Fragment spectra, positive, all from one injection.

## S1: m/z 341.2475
341.2473 | 1000 "C23H33O2+ (precursor)" / 107.0857 | 147 "C8H11+" / 231.1388 | 141 "C15H19O2+" / 171.1171 | 141 "C13H15+" / 159.1171 | 78 "C12H15+" / 199.1473 | 71 "C15H19+" / 105.0700 | 68 "C8H9+" / 147.1169 | 66 "C11H15+" / 213.1644 | 60 "C16H21+" / 95.0856 | 55 "C7H11+" / 121.1019 | 49 "C9H13+" / 59.0114 | 40 / 257.1523 | 39 / 131.1763 | 37 / 128.9493 | 36 / 166.0496 | 36 / 52.9626 | 33.
Identity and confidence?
The ion is C23H33O2+. Class: Steroids and steroid derivatives. (p = 0.97). RT 4.6 min.
Structure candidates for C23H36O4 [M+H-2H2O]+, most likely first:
Nor-3k, 7a-COOH, CC(CC(=O)O)C1CCC2C3C(O)CC4CC(=O)CCC4(C)C3CCC12C (0.13)
CC12CCC(O)CC1CCC1C2CC(=O)C2(C)C(CCCC(=O)O)CCC12 (0.09)
CC12CCCCC1CC(O)C1C2CC(=O)C2(C)C(CCCC(=O)O)CCC12 (0.07)
other (0.71)

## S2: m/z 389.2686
353.2480 | 1000 "C24H33O2+ (2 H2O lost)" / 335.2371 | 756 "C24H31O+ (3 H2O lost)" / 371.2577 | 404 "C24H35O3+ (H2O lost)" / 317.2262 | 297 "C24H29+ (H8O4 lost)" / 389.2693 | 294 "C24H37O4+ (precursor)" / 253.1587 | 255 / 95.0853 | 235 "C7H11+" / 245.1542 | 223 "C16H21O2+" / 271.1692 | 222 "C18H23O2+" / 209.1326 | 185 "C16H17+" / 227.1433 | 168 "C16H19O+" / 336.2404 | 164 / 235.1479 | 155 / 225.1639 | 150 "C17H21+" / 107.0855 | 141 "C8H11+" / 157.1011 | 127 "C12H13+" / 199.1482 | 125 "C15H19+" / 81.0701 | 111 "C6H9+" / 354.2503 | 109 / 197.1320 | 67 "C15H17+" / 145.1013 | 66 "C11H13+" / 105.0698 | 65 "C8H9+" / 325.2520 | 64 "C23H33O+ (CH2O2 + H2O lost)" / 243.1375 | 64 "C16H19O2+" / 307.2436 | 63 / 243.1748 | 59 "C17H23O+" / 149.0961 | 57 "C10H13O+" / 175.1117 | 56 "C12H15O+" / 372.2633 | 55 / 133.1009 | 55 "C10H13+" / 121.1009 | 54 "C9H13+" / 93.0698 | 53 "C7H9+" / 159.1171 | 51 "C12H15+" / 143.0850 | 51 "C11H11+" / 185.1319 | 51 "C14H17+" / 183.1172 | 50 "C14H15+".
What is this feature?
The ion is C24H37O4+. (p = 1.00). RT 4.6 min.

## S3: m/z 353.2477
353.2493 | 1000 "C24H33O2+ (precursor)" / 335.2371 | 238 "C24H31O+ (H2O lost)" / 157.1011 | 184 "C12H13+" / 159.1168 | 181 "C12H15+" / 211.1477 | 97 "C16H19+" / 95.0855 | 89 "C7H11+" / 145.1014 | 88 "C11H13+" / 199.1481 | 85 "C15H19+" / 81.0701 | 83 "C6H9+" / 197.1323 | 79 "C15H17+" / 173.1326 | 79 "C13H17+" / 317.2271 | 77 "C24H29+ (2 H2O lost)" / 225.1640 | 75 "C17H21+" / 171.1169 | 75 "C13H15+" / 119.0855 | 73 "C9H11+" / 107.0856 | 70 "C8H11+" / 185.1323 | 66 "C14H17+" / 105.0698 | 65 "C8H9+" / 123.0802 | 57 "C8H11O+" / 121.1012 | 57 "C9H13+" / 133.1011 | 56 "C10H13+" / 252.1869 | 55 "C19H24+•" / 93.0702 | 54 "C7H9+" / 109.1013 | 53 "C8H13+" / 147.1168 | 52 "C11H15+" / 143.0860 | 49 "C11H11+" / 99.0442 | 30 "C5H7O2+" / 155.0851 | 30 "C12H11+" / 183.1171 | 30 "C14H15+" / 135.1165 | 28 "C10H15+" / 131.0855 | 27 "C10H11+" / 229.1590 | 27 "C16H21O+" / 239.1797 | 26 "C18H23+" / 253.1947 | 26 "C19H25+" / 151.1123 | 25 "C10H15O+" / 169.1014 | 25 "C13H13+".
Which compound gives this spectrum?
The ion is C24H33O2+. Class: Steroids and steroid derivatives. Possibly formed in the source. (p = 0.99). RT 4.8 min.

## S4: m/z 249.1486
231.1377 | 1000 "C15H19O2+ (H2O lost)" / 249.1487 | 515 "C15H21O3+ (precursor)" / 145.1013 | 177 "C11H13+" / 185.1329 | 177 "C14H17+ (CH2O2 + H2O lost)" / 139.9451 | 152 / 217.7612 | 152 / 105.0706 | 130 "C8H9+".
Identity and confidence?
Ion C15H21O3+, likely [M+H]+ of C15H20O3; structure open. (p = 0.76). RT 4.6 min.
Structure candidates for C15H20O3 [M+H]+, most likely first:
C=C1C(=O)OC2C3=C(C)CCCC3(C)CCC12O (0.16)
telekin, C=C1C(=O)OC2CC3(C)CCCC(=C)C3(O)CC12 (0.09)
Atractylenolide III, C=C1CCCC2(C)CC3(O)OC(=O)C(C)=C3CC12 (0.05)
other (0.70)

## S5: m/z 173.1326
173.1326 | 1000 "C13H17+ (precursor)" / 131.0855 | 332 "C10H11+ (C3H6 lost)" / 150.0145 | 198 / 145.1011 | 188 "C11H13+ (C2H4 lost)" / 122.0194 | 145 / 149.9407 | 140 / 90.9033 | 51 / 131.9299 | 46 / 158.1087 | 39 "C12H14+•" / 117.0700 | 34 "C9H9+ (C4H8 lost)" / 91.0544 | 30 "C7H7+ (C6H10 lost)" / 132.0038 | 29 / 93.0698 | 28 "C7H9+ (C6H8 lost)" / 105.0691 | 25 "C8H9+ (C5H8 lost)" / 150.9659 | 24 / 113.9715 | 23 / 128.1183 | 20.
Identity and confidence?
The ion is C13H17+. (p = 0.95). RT 4.6 min.
Structure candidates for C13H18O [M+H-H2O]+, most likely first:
1,4,4-trimethyl-2,3-dihydronaphthalen-1-ol, CC1(C)CCC(C)(O)c2ccccc21 (0.08)
2-(5,6,7,8-tetrahydronaphthalen-2-yl)propan-2-ol, CC(C)(O)c1ccc2c(c1)CCCC2 (0.04)
2-(5,6,7,8-tetrahydronaphthalen-1-yl)propan-2-ol, CC(C)(O)c1cccc2c1CCCC2 (0.03)
other (0.85)

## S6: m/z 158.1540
158.1541 | 1000 "C9H20NO+ (precursor)" / 102.0914 | 436 "C5H12NO+ (C4H8 lost)" / 57.0704 | 119 "C4H9+" / 131.0856 | 29 / 125.0027 | 21.
What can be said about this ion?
Ion C9H20NO+, likely [M+H]+ of C9H19NO; structure open. (p = 0.98). RT 4.6 min.

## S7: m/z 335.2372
335.2374 | 1000 "C24H31O+ (precursor)" / 209.1326 | 667 "C16H17+" / 317.2262 | 572 "C24H29+ (H2O lost)" / 227.1431 | 425 "C16H19O+" / 235.1488 | 200 "C18H19+" / 253.1598 | 133 / 95.0858 | 109 "C7H11+" / 211.1496 | 91 / 171.1175 | 85 "C13H15+" / 121.1017 | 50 "C9H13+" / 223.1480 | 45 "C17H19+" / 291.2111 | 44 "C22H27+ (C2H4O lost)" / 279.1756 | 42 / 263.1797 | 41 "C20H23+ (C4H8O lost)" / 197.1324 | 40 "C15H17+" / 199.1488 | 40 "C15H19+" / 169.1017 | 37 "C13H13+" / 225.1644 | 37 "C17H21+" / 318.2297 | 36 / 293.1887 | 35 / 157.1018 | 34 "C12H13+" / 93.0703 | 34 "C7H9+" / 221.1330 | 32 "C17H17+" / 279.2101 | 32 "C21H27+ (C3H4O lost)" / 251.1809 | 32 / 241.1600 | 29 / 131.0859 | 29 "C10H11+" / 155.0856 | 28 "C12H11+" / 275.1808 | 28 / 277.1972 | 27.
Which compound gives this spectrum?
Ion formula probably C24H31O+. Possibly formed in the source. (p = 0.85). RT 4.6 min.

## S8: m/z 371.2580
371.2587 | 1000 "C24H35O3+ (precursor)" / 353.2475 | 939 "C24H33O2+ (H2O lost)" / 335.2366 | 379 "C24H31O+ (2 H2O lost)" / 159.1172 | 255 "C12H15+" / 157.1011 | 189 "C12H13+" / 147.1170 | 173 "C11H15+" / 175.1120 | 158 "C12H15O+" / 95.0855 | 156 "C7H11+" / 145.1014 | 152 "C11H13+" / 107.0855 | 143 "C8H11+" / 354.2508 | 133 / 121.1012 | 127 "C9H13+" / 81.0701 | 123 "C6H9+" / 211.1479 | 117 "C16H19+" / 105.0700 | 112 "C8H9+" / 119.0855 | 108 "C9H11+" / 133.1010 | 107 "C10H13+" / 135.1167 | 103 "C10H15+" / 173.1327 | 94 "C13H17+" / 93.0699 | 92 "C7H9+" / 161.1326 | 91 "C12H17+" / 177.1270 | 89 "C12H17O+" / 185.1327 | 89 "C14H17+" / 137.0962 | 87 "C9H13O+" / 189.1279 | 83 "C13H17O+" / 197.1319 | 78 "C15H17+" / 203.1437 | 78 "C14H19O+" / 183.1160 | 54 "C14H15+" / 171.1163 | 51 "C13H15+" / 317.2255 | 51 / 229.1587 | 48 "C16H21O+" / 109.1010 | 48 "C8H13+" / 223.1488 | 44 "C17H19+" / 215.1427 | 44 "C15H19O+" / 199.1470 | 42 / 149.1325 | 41 "C11H17+".
Best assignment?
The ion is C24H35O3+. (p = 1.00). RT 4.8 min.

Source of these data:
Organism or sample type: Rattus
MS platform: Q Exactive
Preparation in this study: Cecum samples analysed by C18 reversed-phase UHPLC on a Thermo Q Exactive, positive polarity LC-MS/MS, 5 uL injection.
Material: cecum
Method: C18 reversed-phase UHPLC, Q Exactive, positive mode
Data set: SEED - Rat Cecum
